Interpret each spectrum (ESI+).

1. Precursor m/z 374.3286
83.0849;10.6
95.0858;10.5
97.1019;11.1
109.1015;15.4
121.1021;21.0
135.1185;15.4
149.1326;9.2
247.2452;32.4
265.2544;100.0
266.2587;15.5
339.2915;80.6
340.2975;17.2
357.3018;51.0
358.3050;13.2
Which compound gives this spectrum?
[M+NH4]+ of MG 18:1, C21H40O4. It comes off at 9.7 min.
Peak formulas, by exact mass: m/z 83.0849 C6H11+; m/z 95.0858 C7H11+; m/z 97.1019 C7H13+; m/z 109.1015 C8H13+; m/z 121.1021 C9H13+; m/z 135.1185 C10H15+; m/z 149.1326 C11H17+; m/z 247.2452 C18H31+; m/z 265.2544 C18H33O+; m/z 339.2915 C21H39O3+; m/z 357.3018 C21H41O4+

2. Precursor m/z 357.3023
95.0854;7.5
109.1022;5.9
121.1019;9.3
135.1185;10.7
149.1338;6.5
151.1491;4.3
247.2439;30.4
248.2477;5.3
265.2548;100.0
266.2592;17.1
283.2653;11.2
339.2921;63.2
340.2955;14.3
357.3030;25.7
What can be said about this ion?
MG 18:1, C21H40O4, [M+H]+ (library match). May be an in-source fragment of scan 1. It comes off at 9.7 min.
Peak formulas, by exact mass: m/z 95.0854 C7H11+; m/z 109.1022 C8H13+; m/z 121.1019 C9H13+; m/z 135.1185 C10H15+; m/z 149.1338 C11H17+; m/z 151.1491 C11H19+; m/z 247.2439 C18H31+; m/z 265.2548 C18H33O+; m/z 283.2653 C18H35O2+; m/z 339.2921 C21H39O3+; m/z 357.3030 C21H41O4+ (precursor)

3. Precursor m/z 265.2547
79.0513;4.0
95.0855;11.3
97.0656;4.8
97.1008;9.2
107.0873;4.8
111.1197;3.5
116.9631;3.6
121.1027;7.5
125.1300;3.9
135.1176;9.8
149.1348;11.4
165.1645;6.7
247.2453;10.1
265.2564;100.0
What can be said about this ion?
Ion formula C18H33O+; adduct and structure open. May be an in-source fragment. It comes off at 9.7 min.
Peak formulas, by exact mass: m/z 95.0855 C7H11+; m/z 97.0656 C6H9O+; m/z 97.1008 C7H13+; m/z 107.0873 C8H11+; m/z 121.1027 C9H13+; m/z 135.1176 C10H15+; m/z 149.1348 C11H17+; m/z 165.1645 C12H21+; m/z 247.2453 C18H31+; m/z 265.2564 C18H33O+ (precursor)

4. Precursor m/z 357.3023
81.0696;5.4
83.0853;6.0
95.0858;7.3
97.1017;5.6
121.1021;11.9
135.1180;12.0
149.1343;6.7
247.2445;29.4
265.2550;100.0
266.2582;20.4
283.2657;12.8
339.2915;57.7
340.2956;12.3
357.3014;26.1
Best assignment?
MG 18:1, C21H40O4, [M+H]+ (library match). It comes off at 9.8 min.
Peak formulas, by exact mass: m/z 81.0696 C6H9+; m/z 83.0853 C6H11+; m/z 95.0858 C7H11+; m/z 97.1017 C7H13+; m/z 121.1021 C9H13+; m/z 135.1180 C10H15+; m/z 149.1343 C11H17+; m/z 247.2445 C18H31+; m/z 265.2550 C18H33O+; m/z 283.2657 C18H35O2+; m/z 339.2915 C21H39O3+; m/z 357.3014 C21H41O4+ (precursor)

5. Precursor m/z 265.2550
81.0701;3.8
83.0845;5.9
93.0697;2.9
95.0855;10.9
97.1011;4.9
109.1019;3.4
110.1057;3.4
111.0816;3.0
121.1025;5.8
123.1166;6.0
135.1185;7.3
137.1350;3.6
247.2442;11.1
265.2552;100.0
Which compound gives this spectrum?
Ion formula C18H33O+; adduct and structure open. It comes off at 9.8 min.
Peak formulas, by exact mass: m/z 81.0701 C6H9+; m/z 83.0845 C6H11+; m/z 93.0697 C7H9+; m/z 95.0855 C7H11+; m/z 97.1011 C7H13+; m/z 109.1019 C8H13+; m/z 111.0816 C7H11O+; m/z 121.1025 C9H13+; m/z 123.1166 C9H15+; m/z 135.1185 C10H15+; m/z 137.1350 C10H17+; m/z 247.2442 C18H31+; m/z 265.2552 C18H33O+ (precursor)

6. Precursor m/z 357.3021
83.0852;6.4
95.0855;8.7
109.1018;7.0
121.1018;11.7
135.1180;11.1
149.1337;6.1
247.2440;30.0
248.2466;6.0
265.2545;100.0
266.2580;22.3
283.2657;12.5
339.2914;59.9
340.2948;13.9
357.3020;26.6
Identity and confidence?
[M+H]+ of MG 18:1, C21H40O4; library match, given at the level the spectrum supports. The chain is known only by its carbons and double bonds. It comes off at 9.8 min.
Peak formulas, by exact mass: m/z 83.0852 C6H11+; m/z 95.0855 C7H11+; m/z 109.1018 C8H13+; m/z 121.1018 C9H13+; m/z 135.1180 C10H15+; m/z 149.1337 C11H17+; m/z 247.2440 C18H31+; m/z 265.2545 C18H33O+; m/z 283.2657 C18H35O2+; m/z 339.2914 C21H39O3+; m/z 357.3020 C21H41O4+ (precursor)

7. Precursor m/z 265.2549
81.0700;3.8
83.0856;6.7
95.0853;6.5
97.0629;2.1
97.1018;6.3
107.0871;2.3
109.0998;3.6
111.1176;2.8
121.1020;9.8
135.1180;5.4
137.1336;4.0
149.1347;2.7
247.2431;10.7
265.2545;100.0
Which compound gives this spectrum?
Ion formula C18H33O+; adduct and structure open. It comes off at 9.8 min.
Peak formulas, by exact mass: m/z 81.0700 C6H9+; m/z 83.0856 C6H11+; m/z 95.0853 C7H11+; m/z 97.1018 C7H13+; m/z 107.0871 C8H11+; m/z 111.1176 C8H15+; m/z 121.1020 C9H13+; m/z 135.1180 C10H15+; m/z 137.1336 C10H17+; m/z 149.1347 C11H17+; m/z 247.2431 C18H31+; m/z 265.2545 C18H33O+ (precursor)

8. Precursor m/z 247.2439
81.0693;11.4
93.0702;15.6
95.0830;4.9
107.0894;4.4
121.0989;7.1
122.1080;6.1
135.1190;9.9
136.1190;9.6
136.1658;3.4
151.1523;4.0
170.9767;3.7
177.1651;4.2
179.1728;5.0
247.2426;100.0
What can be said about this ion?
Ion formula C18H31+; adduct and structure open. May be an in-source fragment. It comes off at 9.9 min.
Peak formulas, by exact mass: m/z 81.0693 C6H9+; m/z 93.0702 C7H9+; m/z 135.1190 C10H15+; m/z 177.1651 C13H21+; m/z 247.2426 C18H31+ (precursor)

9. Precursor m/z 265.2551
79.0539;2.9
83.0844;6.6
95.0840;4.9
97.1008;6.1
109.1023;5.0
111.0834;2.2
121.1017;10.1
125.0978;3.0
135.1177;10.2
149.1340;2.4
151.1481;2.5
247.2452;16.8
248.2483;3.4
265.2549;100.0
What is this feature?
Ion formula C18H33O+; adduct and structure open. May be an in-source fragment. It comes off at 9.9 min.
Peak formulas, by exact mass: m/z 79.0539 C6H7+; m/z 83.0844 C6H11+; m/z 97.1008 C7H13+; m/z 109.1023 C8H13+; m/z 121.1017 C9H13+; m/z 125.0978 C8H13O+; m/z 135.1177 C10H15+; m/z 149.1340 C11H17+; m/z 151.1481 C11H19+; m/z 247.2452 C18H31+; m/z 265.2549 C18H33O+ (precursor)

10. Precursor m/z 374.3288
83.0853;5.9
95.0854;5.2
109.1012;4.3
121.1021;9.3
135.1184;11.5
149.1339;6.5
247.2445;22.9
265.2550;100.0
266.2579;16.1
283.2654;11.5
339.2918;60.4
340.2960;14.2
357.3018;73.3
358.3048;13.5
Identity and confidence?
[M+NH4]+ of MG 18:1, C21H40O4. It comes off at 9.9 min.
Peak formulas, by exact mass: m/z 83.0853 C6H11+; m/z 95.0854 C7H11+; m/z 109.1012 C8H13+; m/z 121.1021 C9H13+; m/z 135.1184 C10H15+; m/z 149.1339 C11H17+; m/z 247.2445 C18H31+; m/z 265.2550 C18H33O+; m/z 283.2654 C18H35O2+; m/z 339.2918 C21H39O3+; m/z 357.3018 C21H41O4+

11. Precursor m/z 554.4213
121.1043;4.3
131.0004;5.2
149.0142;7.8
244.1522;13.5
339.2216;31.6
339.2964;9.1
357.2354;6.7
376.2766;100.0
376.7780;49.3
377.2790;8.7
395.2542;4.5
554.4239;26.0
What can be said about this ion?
Unassigned. It comes off at 10.0 min.

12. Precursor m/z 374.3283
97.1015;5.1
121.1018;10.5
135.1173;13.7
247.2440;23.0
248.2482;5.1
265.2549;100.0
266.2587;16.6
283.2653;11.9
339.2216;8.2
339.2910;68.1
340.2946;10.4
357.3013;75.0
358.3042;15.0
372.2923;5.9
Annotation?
[M+NH4]+ of MG 18:1, C21H40O4. It comes off at 10.1 min.
Peak formulas, by exact mass: m/z 97.1015 C7H13+; m/z 121.1018 C9H13+; m/z 135.1173 C10H15+; m/z 247.2440 C18H31+; m/z 265.2549 C18H33O+; m/z 283.2653 C18H35O2+; m/z 339.2910 C21H39O3+; m/z 357.3013 C21H41O4+

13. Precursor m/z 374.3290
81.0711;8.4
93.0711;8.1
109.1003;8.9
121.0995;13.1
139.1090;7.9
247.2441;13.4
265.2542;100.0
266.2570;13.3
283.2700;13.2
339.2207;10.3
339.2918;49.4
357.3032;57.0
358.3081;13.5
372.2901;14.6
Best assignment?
[M+NH4]+ of MG 18:1, C21H40O4. It comes off at 10.1 min.
Peak formulas, by exact mass: m/z 81.0711 C6H9+; m/z 93.0711 C7H9+; m/z 109.1003 C8H13+; m/z 247.2441 C18H31+; m/z 265.2542 C18H33O+; m/z 339.2918 C21H39O3+; m/z 357.3032 C21H41O4+

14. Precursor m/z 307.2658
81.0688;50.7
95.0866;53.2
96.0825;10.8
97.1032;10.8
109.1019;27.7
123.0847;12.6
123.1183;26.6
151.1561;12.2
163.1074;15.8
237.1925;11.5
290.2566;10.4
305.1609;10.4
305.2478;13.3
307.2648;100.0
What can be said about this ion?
Ion formula C20H35O2+; adduct and structure open. It comes off at 10.2 min.
Peak formulas, by exact mass: m/z 81.0688 C6H9+; m/z 95.0866 C7H11+; m/z 97.1032 C7H13+; m/z 109.1019 C8H13+; m/z 123.1183 C9H15+; m/z 307.2648 C20H35O2+ (precursor)

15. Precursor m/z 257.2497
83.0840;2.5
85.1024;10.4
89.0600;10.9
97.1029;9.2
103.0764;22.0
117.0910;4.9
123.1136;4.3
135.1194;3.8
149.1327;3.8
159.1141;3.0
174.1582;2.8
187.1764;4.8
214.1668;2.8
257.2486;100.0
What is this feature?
Ion C16H33O2+, likely [M+H]+ of C16H32O2; structure open. It comes off at 10.3 min.
Peak formulas, by exact mass: m/z 85.1024 C6H13+; m/z 97.1029 C7H13+; m/z 103.0764 C5H11O2+; m/z 117.0910 C6H13O2+; m/z 135.1194 C10H15+; m/z 257.2486 C16H33O2+ (precursor)
Chance of each structure for C16H32O2 [M+H]+: Methyl pentadecanoate, CCCCCCCCCCCCCCC(=O)OC (0.25); Ethyl myristate, CCCCCCCCCCCCCC(=O)OCC (0.06); 9,13-dimethyltetradecanoic acid, CC(C)CCCC(C)CCCCCCCC(=O)O (0.04); Palmitic acid, CCCCCCCCCCCCCCCC(=O)O (0.03); other (0.62)

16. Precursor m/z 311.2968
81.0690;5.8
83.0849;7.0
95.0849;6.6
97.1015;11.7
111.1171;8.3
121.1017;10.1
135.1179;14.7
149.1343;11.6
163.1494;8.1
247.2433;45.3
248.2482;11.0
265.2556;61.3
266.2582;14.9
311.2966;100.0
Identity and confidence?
[M+H]+ of FA 18:1 ethyl ester, C20H38O2; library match, given at the level the spectrum supports. It comes off at 10.3 min.
Peak formulas, by exact mass: m/z 81.0690 C6H9+; m/z 83.0849 C6H11+; m/z 95.0849 C7H11+; m/z 97.1015 C7H13+; m/z 111.1171 C8H15+; m/z 121.1017 C9H13+; m/z 135.1179 C10H15+; m/z 149.1343 C11H17+; m/z 163.1494 C12H19+; m/z 247.2433 C18H31+; m/z 265.2556 C18H33O+; m/z 311.2966 C20H39O2+ (precursor)

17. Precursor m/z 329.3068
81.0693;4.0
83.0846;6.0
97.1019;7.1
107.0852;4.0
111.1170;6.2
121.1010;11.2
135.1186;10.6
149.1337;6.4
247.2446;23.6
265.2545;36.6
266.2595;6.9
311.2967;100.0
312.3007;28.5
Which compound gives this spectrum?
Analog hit: Methyl 12-hydroxyoctadecanoate | CCCCCCC(O)CCCCCCCCCCC(=O)OC | [M+H]+ | delta +14.0157 | +CH2. (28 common, 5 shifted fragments) Likely C20H40O3, observed as [M+H]+. Reads as one more CH2 (methylated form or homolog). The link is tentative. It comes off at 10.4 min.
Peak formulas, by exact mass: m/z 81.0693 C6H9+; m/z 83.0846 C6H11+; m/z 97.1019 C7H13+; m/z 107.0852 C8H11+; m/z 111.1170 C8H15+; m/z 121.1010 C9H13+; m/z 135.1186 C10H15+; m/z 149.1337 C11H17+; m/z 247.2446 C18H31+; m/z 265.2545 C18H33O+; m/z 311.2967 C20H39O2+

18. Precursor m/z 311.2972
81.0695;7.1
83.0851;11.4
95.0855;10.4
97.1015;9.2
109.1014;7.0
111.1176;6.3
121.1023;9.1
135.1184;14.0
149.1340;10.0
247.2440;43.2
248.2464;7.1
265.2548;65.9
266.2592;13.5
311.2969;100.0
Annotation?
[M+H]+ of FA 18:1 ethyl ester, C20H38O2; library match, given at the level the spectrum supports. Possibly an in-source product of scan 17. It comes off at 10.4 min.
Peak formulas, by exact mass: m/z 81.0695 C6H9+; m/z 83.0851 C6H11+; m/z 95.0855 C7H11+; m/z 97.1015 C7H13+; m/z 109.1014 C8H13+; m/z 111.1176 C8H15+; m/z 121.1023 C9H13+; m/z 135.1184 C10H15+; m/z 149.1340 C11H17+; m/z 247.2440 C18H31+; m/z 265.2548 C18H33O+; m/z 311.2969 C20H39O2+ (precursor)

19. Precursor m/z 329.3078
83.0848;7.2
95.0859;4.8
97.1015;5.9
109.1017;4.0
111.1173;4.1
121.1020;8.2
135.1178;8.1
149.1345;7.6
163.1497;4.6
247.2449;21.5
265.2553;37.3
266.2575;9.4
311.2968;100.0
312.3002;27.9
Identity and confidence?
Level 3: related to the [M+H]+ ion of Methyl 12-hydroxyoctadecanoate, CCCCCCC(O)CCCCCCCCCCC(=O)OC, with +CH2 (+14.0157 Da). (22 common, 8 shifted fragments) Ion C20H41O3+, neutral C20H40O3. Most simply one more CH2 (methylated form or homolog), position undetermined. The link is tentative. It comes off at 10.4 min.
Peak formulas, by exact mass: m/z 83.0848 C6H11+; m/z 95.0859 C7H11+; m/z 97.1015 C7H13+; m/z 109.1017 C8H13+; m/z 111.1173 C8H15+; m/z 121.1020 C9H13+; m/z 135.1178 C10H15+; m/z 149.1345 C11H17+; m/z 163.1497 C12H19+; m/z 247.2449 C18H31+; m/z 265.2553 C18H33O+; m/z 311.2968 C20H39O2+

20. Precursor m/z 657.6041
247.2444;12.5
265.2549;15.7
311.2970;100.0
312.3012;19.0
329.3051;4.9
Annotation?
Ion formula C40H81O6+; adduct and structure open. It comes off at 10.4 min.
Peak formulas, by exact mass: m/z 247.2444 C18H31+; m/z 265.2549 C18H33O+; m/z 311.2970 C20H39O2+; m/z 329.3051 C20H41O3+

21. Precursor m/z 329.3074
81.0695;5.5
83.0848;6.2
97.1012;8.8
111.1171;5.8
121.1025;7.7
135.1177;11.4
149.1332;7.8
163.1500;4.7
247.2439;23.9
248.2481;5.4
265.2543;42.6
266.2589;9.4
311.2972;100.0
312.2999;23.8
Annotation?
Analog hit: Methyl 12-hydroxyoctadecanoate | CCCCCCC(O)CCCCCCCCCCC(=O)OC | [M+H]+ | delta +14.0157 | +CH2. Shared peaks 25, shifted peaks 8. Likely C20H40O3, observed as [M+H]+. Reads as one more CH2 (methylated form or homolog). The formula is firmer than the structure. It comes off at 10.4 min.
Peak formulas, by exact mass: m/z 81.0695 C6H9+; m/z 83.0848 C6H11+; m/z 97.1012 C7H13+; m/z 111.1171 C8H15+; m/z 121.1025 C9H13+; m/z 135.1177 C10H15+; m/z 149.1332 C11H17+; m/z 163.1500 C12H19+; m/z 247.2439 C18H31+; m/z 265.2543 C18H33O+; m/z 311.2972 C20H39O2+

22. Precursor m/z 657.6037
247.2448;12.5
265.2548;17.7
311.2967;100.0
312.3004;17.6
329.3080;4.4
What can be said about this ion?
Ion formula C40H81O6+; adduct and structure open. It comes off at 10.4 min.
Peak formulas, by exact mass: m/z 247.2448 C18H31+; m/z 265.2548 C18H33O+; m/z 311.2967 C20H39O2+; m/z 329.3080 C20H41O3+

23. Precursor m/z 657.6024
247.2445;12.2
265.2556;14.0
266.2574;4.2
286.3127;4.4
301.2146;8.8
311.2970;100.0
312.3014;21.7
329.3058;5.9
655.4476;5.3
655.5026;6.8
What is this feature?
Ion formula C40H81O6+; adduct and structure open. It comes off at 10.4 min.
Peak formulas, by exact mass: m/z 247.2445 C18H31+; m/z 265.2556 C18H33O+; m/z 311.2970 C20H39O2+; m/z 329.3058 C20H41O3+

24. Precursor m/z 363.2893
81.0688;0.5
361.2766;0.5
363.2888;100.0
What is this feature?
Ion formula C21H40NaO3+; adduct and structure open. This ion alone may not settle the call. It comes off at 10.4 min.

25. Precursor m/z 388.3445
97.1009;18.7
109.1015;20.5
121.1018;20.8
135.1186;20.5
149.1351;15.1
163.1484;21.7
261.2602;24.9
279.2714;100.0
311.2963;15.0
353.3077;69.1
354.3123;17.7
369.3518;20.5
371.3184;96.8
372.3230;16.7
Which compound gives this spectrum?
Ion formula C22H46NO4+; adduct and structure open. It comes off at 10.5 min.
Peak formulas, by exact mass: m/z 97.1009 C7H13+; m/z 109.1015 C8H13+; m/z 121.1018 C9H13+; m/z 135.1186 C10H15+; m/z 149.1351 C11H17+; m/z 163.1484 C12H19+; m/z 261.2602 C19H33+; m/z 279.2714 C19H35O+; m/z 311.2963 C20H39O2+; m/z 353.3077 C22H41O3+; m/z 371.3184 C22H43O4+

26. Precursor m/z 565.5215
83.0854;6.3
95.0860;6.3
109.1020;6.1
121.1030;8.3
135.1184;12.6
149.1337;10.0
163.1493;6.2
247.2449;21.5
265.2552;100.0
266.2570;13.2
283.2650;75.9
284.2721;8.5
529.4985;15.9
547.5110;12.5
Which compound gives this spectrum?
Ion formula C36H69O4+; adduct and structure open. Class: Fatty Acyls. It comes off at 10.5 min.
Peak formulas, by exact mass: m/z 83.0854 C6H11+; m/z 95.0860 C7H11+; m/z 109.1020 C8H13+; m/z 121.1030 C9H13+; m/z 135.1184 C10H15+; m/z 149.1337 C11H17+; m/z 163.1493 C12H19+; m/z 247.2449 C18H31+; m/z 265.2552 C18H33O+; m/z 283.2650 C18H35O2+; m/z 529.4985 C36H65O2+; m/z 547.5110 C36H67O3+

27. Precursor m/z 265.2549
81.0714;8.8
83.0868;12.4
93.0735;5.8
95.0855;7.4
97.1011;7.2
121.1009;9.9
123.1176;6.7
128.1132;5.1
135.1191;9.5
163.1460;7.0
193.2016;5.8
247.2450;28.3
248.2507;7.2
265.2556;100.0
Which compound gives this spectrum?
Ion formula C18H33O+; adduct and structure open. It comes off at 10.5 min.
Peak formulas, by exact mass: m/z 81.0714 C6H9+; m/z 83.0868 C6H11+; m/z 95.0855 C7H11+; m/z 97.1011 C7H13+; m/z 121.1009 C9H13+; m/z 123.1176 C9H15+; m/z 135.1191 C10H15+; m/z 247.2450 C18H31+; m/z 265.2556 C18H33O+ (precursor)

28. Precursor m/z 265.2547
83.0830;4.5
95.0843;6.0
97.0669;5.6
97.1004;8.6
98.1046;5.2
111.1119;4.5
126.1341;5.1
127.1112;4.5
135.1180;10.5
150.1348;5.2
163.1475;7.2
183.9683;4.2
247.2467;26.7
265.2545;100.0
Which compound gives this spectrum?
Ion formula C18H33O+; adduct and structure open. Class: Fatty Acyls. It comes off at 10.5 min.
Peak formulas, by exact mass: m/z 95.0843 C7H11+; m/z 97.0669 C6H9O+; m/z 97.1004 C7H13+; m/z 127.1112 C8H15O+; m/z 135.1180 C10H15+; m/z 163.1475 C12H19+; m/z 247.2467 C18H31+; m/z 265.2545 C18H33O+ (precursor)

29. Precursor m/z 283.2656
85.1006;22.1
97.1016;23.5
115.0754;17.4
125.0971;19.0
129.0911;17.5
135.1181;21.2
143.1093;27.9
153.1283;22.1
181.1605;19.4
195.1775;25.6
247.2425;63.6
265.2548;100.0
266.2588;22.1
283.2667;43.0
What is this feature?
Ion formula C18H35O2+; adduct and structure open. It comes off at 10.5 min.
Peak formulas, by exact mass: m/z 85.1006 C6H13+; m/z 97.1016 C7H13+; m/z 115.0754 C6H11O2+; m/z 125.0971 C8H13O+; m/z 129.0911 C7H13O2+; m/z 135.1181 C10H15+; m/z 143.1093 C8H15O2+; m/z 153.1283 C10H17O+; m/z 181.1605 C12H21O+; m/z 195.1775 C13H23O+; m/z 247.2425 C18H31+; m/z 265.2548 C18H33O+; m/z 283.2667 C18H35O2+ (precursor)

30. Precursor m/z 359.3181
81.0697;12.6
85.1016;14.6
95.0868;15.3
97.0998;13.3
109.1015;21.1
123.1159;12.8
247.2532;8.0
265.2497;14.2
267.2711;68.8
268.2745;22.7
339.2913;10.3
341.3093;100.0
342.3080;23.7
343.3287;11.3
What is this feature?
Ion formula C21H43O4+; adduct and structure open. Class: Glycerolipids. It comes off at 10.5 min.
Peak formulas, by exact mass: m/z 81.0697 C6H9+; m/z 85.1016 C6H13+; m/z 95.0868 C7H11+; m/z 109.1015 C8H13+; m/z 123.1159 C9H15+; m/z 267.2711 C18H35O+; m/z 341.3093 C21H41O3+

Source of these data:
Source: Mus musculus
Mass spectrometer: maXis
Preparation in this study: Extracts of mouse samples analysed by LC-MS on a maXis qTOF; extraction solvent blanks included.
Model: MUP-uPA
Genotype: Cd8a knockout
Project: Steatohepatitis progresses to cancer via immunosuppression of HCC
Tags: HCC, NAFLD, NASH
Accession: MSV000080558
